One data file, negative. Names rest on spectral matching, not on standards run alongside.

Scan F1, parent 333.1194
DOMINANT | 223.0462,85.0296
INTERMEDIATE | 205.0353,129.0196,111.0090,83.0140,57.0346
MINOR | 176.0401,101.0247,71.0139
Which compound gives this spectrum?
Ion C14H21O9-, likely [M-H]- of C14H22O9; structure open. Collision energy 27.5.
Annotated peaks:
- 223.0462 C7H11O8- (C7H10O lost)
- 205.0353 C7H9O7- (C7H12O2 lost)
- 129.0196 C5H5O4-
- 111.0090 C5H3O3-
- 101.0247 C4H5O3-
- 85.0296 C4H5O2-
- 83.0140 C4H3O2-
- 71.0139 C3H3O2-
- 57.0346 C3H5O-

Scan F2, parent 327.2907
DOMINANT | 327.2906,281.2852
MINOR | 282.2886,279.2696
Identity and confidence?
The ion is C20H39O3-. Collision energy 27.5.
Annotated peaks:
- 327.2906 C20H39O3- (precursor)
- 281.2852 C19H37O- (CH2O2 lost)
- 279.2696 C19H35O- (CH4O2 lost)

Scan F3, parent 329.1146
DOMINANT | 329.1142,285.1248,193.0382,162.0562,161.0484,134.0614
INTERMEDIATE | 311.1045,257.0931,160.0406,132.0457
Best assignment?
Ion C17H17N2O5-, likely [M-H]- of C17H18N2O5; structure open. Collision energy 27.5.
Annotated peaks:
- 329.1142 C17H17N2O5- (precursor)
- 311.1045 C17H15N2O4- (H2O lost)
- 285.1248 C16H17N2O3- (CO2 lost)
- 257.0931 C14H13N2O3- (C3H4O2 lost)
- 193.0382 C9H7NO4-•
- 162.0562 C9H8NO2- (C8H9NO3 lost)
- 161.0484 C9H7NO2-•
- 160.0406 C9H6NO2- (C8H11NO3 lost)
- 134.0614 C8H8NO- (C9H9NO4 lost)
- 132.0457 C8H6NO- (C9H11NO4 lost)

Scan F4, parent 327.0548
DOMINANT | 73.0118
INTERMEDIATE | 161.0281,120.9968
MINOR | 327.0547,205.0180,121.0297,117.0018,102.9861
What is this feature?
Formula only (level 4): C14H16O7S, [M-H]-. Collision energy 27.5.
Annotated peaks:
- 327.0547 C14H15O7S- (precursor)
- 205.0180 C7H9O5S- (C7H6O2 lost)
- 161.0281 C6H9O3S- (C8H6O4 lost)
- 121.0297 C7H5O2-
- 120.9968 C3H5O3S-
- 117.0018 C4H5O2S-
- 102.9861 C3H3O2S-
- 73.0118 C3H5S-

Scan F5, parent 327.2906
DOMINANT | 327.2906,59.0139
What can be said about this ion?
The ion is C20H39O3-. Collision energy 27.5.
Annotated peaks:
- 327.2906 C20H39O3- (precursor)
- 59.0139 C2H3O2-

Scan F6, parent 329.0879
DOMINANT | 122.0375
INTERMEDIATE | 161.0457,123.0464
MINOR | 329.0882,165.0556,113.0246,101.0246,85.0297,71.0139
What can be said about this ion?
Ion C14H17O9-, likely [M-H]- of C14H18O9; structure open. Collision energy 27.5.
Annotated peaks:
- 329.0882 C14H17O9- (precursor)
- 165.0556 C9H9O3- (C5H8O6 lost)
- 161.0457 C6H9O5- (C8H8O4 lost)
- 123.0464 C7H7O2-
- 122.0375 C7H6O2-•
- 113.0246 C5H5O3-
- 101.0246 C4H5O3-
- 85.0297 C4H5O2-
- 71.0139 C3H3O2-

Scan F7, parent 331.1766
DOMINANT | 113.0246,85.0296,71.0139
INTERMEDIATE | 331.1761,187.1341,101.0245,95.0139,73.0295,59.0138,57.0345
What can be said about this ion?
Ion C16H27O7-, likely [M-H]- of C16H28O7; structure open. Collision energy 27.5.
Annotated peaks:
- 331.1761 C16H27O7- (precursor)
- 187.1341 C10H19O3- (C6H8O4 lost)
- 113.0246 C5H5O3-
- 101.0245 C4H5O3-
- 95.0139 C5H3O2-
- 85.0296 C4H5O2-
- 73.0295 C3H5O2-
- 71.0139 C3H3O2-
- 59.0138 C2H3O2-
- 57.0345 C3H5O-

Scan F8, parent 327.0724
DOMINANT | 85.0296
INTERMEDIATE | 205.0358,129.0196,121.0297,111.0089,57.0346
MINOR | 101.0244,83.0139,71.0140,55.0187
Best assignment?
Ion C14H15O9-, likely [M-H]- of C14H16O9; structure open. Collision energy 27.5.
Annotated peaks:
- 205.0358 C7H9O7- (C7H6O2 lost)
- 129.0196 C5H5O4- (C9H10O5 lost)
- 121.0297 C7H5O2-
- 111.0089 C5H3O3-
- 101.0244 C4H5O3-
- 85.0296 C4H5O2-
- 83.0139 C4H3O2-
- 71.0140 C3H3O2-
- 57.0346 C3H5O-
- 55.0187 C3H3O-

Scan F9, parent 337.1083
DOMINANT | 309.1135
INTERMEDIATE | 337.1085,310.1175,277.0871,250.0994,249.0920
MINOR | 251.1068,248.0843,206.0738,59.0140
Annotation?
The ion is C20H17O5-. Collision energy 27.5.
Annotated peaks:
- 337.1085 C20H17O5- (precursor)
- 309.1135 C19H17O4- (CO lost)
- 277.0871 C18H13O3- (C2H4O2 lost)
- 249.0920 C17H13O2- (C3H4O3 lost)
- 59.0140 C2H3O2-

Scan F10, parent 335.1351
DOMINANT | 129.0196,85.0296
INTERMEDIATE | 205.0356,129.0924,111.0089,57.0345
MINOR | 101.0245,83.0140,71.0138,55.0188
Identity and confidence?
Ion C14H23O9-, likely [M-H]- of C14H24O9; structure open. Collision energy 27.5.
Annotated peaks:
- 205.0356 C7H9O7- (C7H14O2 lost)
- 129.0924 C7H13O2-
- 129.0196 C5H5O4-
- 111.0089 C5H3O3-
- 101.0245 C4H5O3-
- 85.0296 C4H5O2-
- 83.0140 C4H3O2-
- 71.0138 C3H3O2-
- 57.0345 C3H5O-
- 55.0188 C3H3O-

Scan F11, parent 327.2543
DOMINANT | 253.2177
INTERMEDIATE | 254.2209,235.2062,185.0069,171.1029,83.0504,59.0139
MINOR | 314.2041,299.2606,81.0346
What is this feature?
The ion is C19H35O4-. Likely class: Glycerolipids. Collision energy 27.5.
Annotated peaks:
- 299.2606 C18H35O3- (CO lost)
- 253.2177 C16H29O2- (C3H6O2 lost)
- 171.1029 C9H15O3- (C10H20O lost)
- 83.0504 C5H7O-
- 81.0346 C5H5O-
- 59.0139 C2H3O2-

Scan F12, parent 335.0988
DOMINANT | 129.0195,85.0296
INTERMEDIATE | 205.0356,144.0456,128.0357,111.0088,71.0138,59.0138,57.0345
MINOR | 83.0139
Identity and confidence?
Ion C13H19O10-, likely [M-H]- of C13H20O10; structure open. Collision energy 27.5.
Annotated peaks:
- 205.0356 C7H9O7- (C6H10O3 lost)
- 129.0195 C5H5O4-
- 111.0088 C5H3O3-
- 85.0296 C4H5O2-
- 83.0139 C4H3O2-
- 71.0138 C3H3O2-
- 59.0138 C2H3O2-
- 57.0345 C3H5O-

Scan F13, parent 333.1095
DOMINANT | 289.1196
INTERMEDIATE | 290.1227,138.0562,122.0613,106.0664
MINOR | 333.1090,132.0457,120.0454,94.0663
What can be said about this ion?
Ion C16H17N2O6-, likely [M-H]- of C16H18N2O6; structure open. Collision energy 27.5.
Annotated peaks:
- 333.1090 C16H17N2O6- (precursor)
- 289.1196 C15H17N2O4- (CO2 lost)
- 138.0562 C7H8NO2- (C9H9NO4 lost)
- 132.0457 C8H6NO-
- 122.0613 C7H8NO-
- 120.0454 C7H6NO-
- 106.0664 C7H8N-
- 94.0663 C6H8N-

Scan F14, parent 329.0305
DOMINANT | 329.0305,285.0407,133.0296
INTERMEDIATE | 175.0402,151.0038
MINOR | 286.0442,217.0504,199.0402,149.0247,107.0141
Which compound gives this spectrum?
Ion C16H9O8-, likely [M-H]- of C16H10O8; structure open. Likely class: Flavonoids. Collision energy 27.5.
Annotated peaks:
- 329.0305 C16H9O8- (precursor)
- 285.0407 C15H9O6- (CO2 lost)
- 199.0402 C12H7O3- (C4H2O5 lost)
- 149.0247 C8H5O3- (C8H4O5 lost)
- 133.0296 C8H5O2- (C8H4O6 lost)

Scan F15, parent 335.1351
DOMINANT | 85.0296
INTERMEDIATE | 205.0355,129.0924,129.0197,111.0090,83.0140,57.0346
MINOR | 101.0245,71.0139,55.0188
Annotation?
Ion C14H23O9-, likely [M-H]- of C14H24O9; structure open. Collision energy 27.5.
Annotated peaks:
- 205.0355 C7H9O7- (C7H14O2 lost)
- 129.0924 C7H13O2-
- 129.0197 C5H5O4-
- 111.0090 C5H3O3-
- 101.0245 C4H5O3-
- 85.0296 C4H5O2-
- 83.0140 C4H3O2-
- 71.0139 C3H3O2-
- 57.0346 C3H5O-
- 55.0188 C3H3O-

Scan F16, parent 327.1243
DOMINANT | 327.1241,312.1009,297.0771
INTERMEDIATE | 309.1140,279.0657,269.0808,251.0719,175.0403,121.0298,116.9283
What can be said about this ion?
Ion C19H19O5-, likely [M-H]- of C19H20O5; structure open. Collision energy 27.5.
Annotated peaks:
- 327.1241 C19H19O5- (precursor)
- 312.1009 C18H16O5-•
- 309.1140 C19H17O4- (H2O lost)
- 297.0771 C17H13O5- (C2H6 lost)
- 251.0719 C16H11O3- (C3H8O2 lost)
- 175.0403 C10H7O3- (C9H12O2 lost)
- 121.0298 C7H5O2-

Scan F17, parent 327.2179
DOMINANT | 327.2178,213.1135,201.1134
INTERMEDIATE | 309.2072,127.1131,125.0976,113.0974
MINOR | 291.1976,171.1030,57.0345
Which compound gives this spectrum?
The ion is C18H31O5-. Likely class: Fatty Acyls. Collision energy 27.5.
Annotated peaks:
- 327.2178 C18H31O5- (precursor)
- 309.2072 C18H29O4- (H2O lost)
- 291.1976 C18H27O3- (2 H2O lost)
- 213.1135 C11H17O4- (C7H14O lost)
- 201.1134 C10H17O4- (C8H14O lost)
- 171.1030 C9H15O3- (C9H16O2 lost)
- 127.1131 C8H15O-
- 125.0976 C8H13O-
- 113.0974 C7H13O-
- 57.0345 C3H5O-

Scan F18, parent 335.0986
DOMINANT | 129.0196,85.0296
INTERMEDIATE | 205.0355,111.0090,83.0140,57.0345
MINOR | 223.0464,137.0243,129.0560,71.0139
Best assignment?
Ion C13H19O10-, likely [M-H]- of C13H20O10; structure open. Collision energy 27.5.
Annotated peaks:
- 223.0464 C7H11O8- (C6H8O2 lost)
- 205.0355 C7H9O7- (C6H10O3 lost)
- 137.0243 C7H5O3- (C6H14O7 lost)
- 129.0560 C6H9O3-
- 129.0196 C5H5O4-
- 111.0090 C5H3O3-
- 85.0296 C4H5O2-
- 83.0140 C4H3O2-
- 71.0139 C3H3O2-
- 57.0345 C3H5O-

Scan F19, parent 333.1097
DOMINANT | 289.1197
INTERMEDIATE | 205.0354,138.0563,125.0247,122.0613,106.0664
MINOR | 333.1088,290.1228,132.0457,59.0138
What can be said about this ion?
Ion C16H17N2O6-, likely [M-H]- of C16H18N2O6; structure open. Collision energy 27.5.
Annotated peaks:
- 333.1088 C16H17N2O6- (precursor)
- 289.1197 C15H17N2O4- (CO2 lost)
- 138.0563 C7H8NO2- (C9H9NO4 lost)
- 132.0457 C8H6NO-
- 125.0247 C6H5O3-
- 122.0613 C7H8NO-
- 106.0664 C7H8N-
- 59.0138 C2H3O2-

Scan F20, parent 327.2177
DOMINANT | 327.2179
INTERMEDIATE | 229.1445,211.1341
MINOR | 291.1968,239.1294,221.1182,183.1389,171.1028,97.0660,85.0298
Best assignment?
[M-H]- of FA 18:2;O3, C18H32O5; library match, given at the level the spectrum supports. The places of the oxygens and of any double bond are not determined. Collision energy 27.5.
Annotated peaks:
- 327.2179 C18H31O5- (precursor)
- 291.1968 C18H27O3- (2 H2O lost)
- 239.1294 C13H19O4- (C5H12O lost)
- 229.1445 C12H21O4- (C6H10O lost)
- 211.1341 C12H19O3- (C6H12O2 lost)
- 183.1389 C11H19O2- (C7H12O3 lost)
- 171.1028 C9H15O3- (C9H16O2 lost)
- 97.0660 C6H9O-
- 85.0298 C4H5O2-

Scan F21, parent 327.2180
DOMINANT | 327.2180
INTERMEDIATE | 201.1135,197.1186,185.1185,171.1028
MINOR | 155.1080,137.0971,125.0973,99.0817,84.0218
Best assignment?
Ion C18H31O5-, likely [M-H]- of C18H32O5; structure open. Collision energy 27.5.
Annotated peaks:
- 327.2180 C18H31O5- (precursor)
- 201.1135 C10H17O4- (C8H14O lost)
- 197.1186 C11H17O3- (C7H14O2 lost)
- 185.1185 C10H17O3- (C8H14O2 lost)
- 171.1028 C9H15O3- (C9H16O2 lost)
- 155.1080 C9H15O2- (C9H16O3 lost)
- 137.0971 C9H13O- (C9H18O4 lost)
- 125.0973 C8H13O-
- 99.0817 C6H11O-

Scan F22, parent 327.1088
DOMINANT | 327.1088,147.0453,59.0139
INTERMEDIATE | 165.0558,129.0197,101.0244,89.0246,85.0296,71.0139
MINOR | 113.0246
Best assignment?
Ion C15H19O8-, likely [M-H]- of C15H20O8; structure open. Collision energy 27.5.
Chance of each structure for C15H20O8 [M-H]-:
- 22% O=C(O)C(Cc1ccccc1)OC1OC(CO)C(O)C(O)C1O (in silico)
- 78% not listed
Annotated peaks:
- 327.1088 C15H19O8- (precursor)
- 165.0558 C9H9O3- (C6H10O5 lost)
- 147.0453 C9H7O2- (C6H12O6 lost)
- 129.0197 C5H5O4- (C10H14O4 lost)
- 113.0246 C5H5O3-
- 101.0244 C4H5O3-
- 89.0246 C3H5O3-
- 85.0296 C4H5O2-
- 71.0139 C3H3O2-
- 59.0139 C2H3O2-

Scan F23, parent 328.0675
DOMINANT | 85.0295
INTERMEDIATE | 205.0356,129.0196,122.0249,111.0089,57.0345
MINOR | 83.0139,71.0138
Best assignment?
Best ion formula, uncertain: C13H14NO9-. Collision energy 27.5.
Annotated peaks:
- 205.0356 C7H9O7- (C6H5NO2 lost)
- 129.0196 C5H5O4- (C8H9NO5 lost)
- 122.0249 C6H4NO2-
- 111.0089 C5H3O3-
- 85.0295 C4H5O2-
- 83.0139 C4H3O2-
- 71.0138 C3H3O2-
- 57.0345 C3H5O-

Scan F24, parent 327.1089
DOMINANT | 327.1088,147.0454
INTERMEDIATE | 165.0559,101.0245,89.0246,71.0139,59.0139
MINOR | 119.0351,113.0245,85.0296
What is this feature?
Ion C15H19O8-, likely [M-H]- of C15H20O8; structure open. Collision energy 27.5.
Chance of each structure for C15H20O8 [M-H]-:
- 22% O=C(O)C(Cc1ccccc1)OC1OC(CO)C(O)C(O)C1O (in silico)
- 78% not listed
Annotated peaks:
- 327.1088 C15H19O8- (precursor)
- 165.0559 C9H9O3- (C6H10O5 lost)
- 147.0454 C9H7O2- (C6H12O6 lost)
- 119.0351 C4H7O4-
- 113.0245 C5H5O3-
- 101.0245 C4H5O3-
- 89.0246 C3H5O3-
- 85.0296 C4H5O2-
- 71.0139 C3H3O2-
- 59.0139 C2H3O2-

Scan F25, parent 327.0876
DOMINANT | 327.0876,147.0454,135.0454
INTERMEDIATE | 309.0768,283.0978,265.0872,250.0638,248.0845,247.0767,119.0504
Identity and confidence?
Ion C18H15O6-, likely [M-H]- of C18H16O6; structure open. Collision energy 27.5.
Chance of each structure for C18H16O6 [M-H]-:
- 13% CC1c2cc(C=CC(=O)O)cc(O)c2OC1c1ccc(O)c(O)c1 (in silico)
- 87% not listed
Annotated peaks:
- 327.0876 C18H15O6- (precursor)
- 309.0768 C18H13O5- (H2O lost)
- 283.0978 C17H15O4- (CO2 lost)
- 265.0872 C17H13O3- (CH2O3 lost)
- 250.0638 C16H10O3-•
- 248.0845 C17H12O2-•
- 247.0767 C17H11O2- (CH4O4 lost)
- 147.0454 C9H7O2- (C9H8O4 lost)
- 135.0454 C8H7O2- (C10H8O4 lost)
- 119.0504 C8H7O-

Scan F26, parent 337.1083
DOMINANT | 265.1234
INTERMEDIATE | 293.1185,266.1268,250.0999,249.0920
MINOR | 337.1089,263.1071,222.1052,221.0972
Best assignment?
Ion C20H17O5-, likely [M-H]- of C20H18O5; structure open. Collision energy 27.5.
Annotated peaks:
- 337.1089 C20H17O5- (precursor)
- 293.1185 C19H17O3- (CO2 lost)
- 265.1234 C18H17O2- (C2O3 lost)
- 250.0999 C17H14O2-•
- 249.0920 C17H13O2- (C3H4O3 lost)
- 221.0972 C16H13O- (C4H4O4 lost)

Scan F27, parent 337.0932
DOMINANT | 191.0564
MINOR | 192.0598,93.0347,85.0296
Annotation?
[M-H]- of C16H18O8. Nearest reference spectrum 1,3,4-trihydroxy-5-[(E)-3-(4-hydroxyphenyl)prop-2-enoyl]oxycyclohexane-1-carboxylic acid, C1(O)C(O)CC(O)(C(=O)O)CC1OC(=O)C=Cc1ccc(O)cc1; the fit is partial, so an isomer is as likely. Collision energy 27.5.
Annotated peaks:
- 191.0564 C7H11O6- (C9H6O2 lost)
- 93.0347 C6H5O-

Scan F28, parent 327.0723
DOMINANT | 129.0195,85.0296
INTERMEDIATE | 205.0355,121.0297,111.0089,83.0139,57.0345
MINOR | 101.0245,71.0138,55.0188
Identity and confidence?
Ion C14H15O9-, likely [M-H]- of C14H16O9; structure open. Collision energy 27.5.
Annotated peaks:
- 205.0355 C7H9O7- (C7H6O2 lost)
- 129.0195 C5H5O4- (C9H10O5 lost)
- 121.0297 C7H5O2-
- 111.0089 C5H3O3-
- 101.0245 C4H5O3-
- 85.0296 C4H5O2-
- 83.0139 C4H3O2-
- 71.0138 C3H3O2-
- 57.0345 C3H5O-
- 55.0188 C3H3O-

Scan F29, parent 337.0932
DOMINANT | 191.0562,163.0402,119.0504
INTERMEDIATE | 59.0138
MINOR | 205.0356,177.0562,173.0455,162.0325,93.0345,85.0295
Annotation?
Formula C16H18O8, ion [M-H]-. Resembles 1,3,4-trihydroxy-5-[(E)-3-(4-hydroxyphenyl)prop-2-enoyl]oxycyclohexane-1-carboxylic acid (O=C(C=Cc1ccc(O)cc1)OC1CC(O)(C(=O)O)CC(O)C1O) but not peak for peak; possibly an isomer. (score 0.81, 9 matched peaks). Collision energy 27.5.
Annotated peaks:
- 191.0562 C7H11O6- (C9H6O2 lost)
- 173.0455 C7H9O5- (C9H8O3 lost)
- 163.0402 C9H7O3- (C7H10O5 lost)
- 119.0504 C8H7O-
- 93.0345 C6H5O-

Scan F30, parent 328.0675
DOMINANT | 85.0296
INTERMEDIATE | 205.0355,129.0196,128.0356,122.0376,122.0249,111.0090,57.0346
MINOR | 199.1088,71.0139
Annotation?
Best ion formula, uncertain: C13H14NO9-. Collision energy 27.5.
Annotated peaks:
- 205.0355 C7H9O7- (C6H5NO2 lost)
- 129.0196 C5H5O4- (C8H9NO5 lost)
- 128.0356 C5H6NO3-
- 122.0376 C7H6O2-•
- 122.0249 C6H4NO2-
- 111.0090 C5H3O3-
- 85.0296 C4H5O2-
- 71.0139 C3H3O2-
- 57.0346 C3H5O-

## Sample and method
Study organism: Juncus setchuensis
Mass spectrometer: Q Exactive
Dataset: Reference metabolome of Juncus setchuensis, several tissues, redundant spectra removed
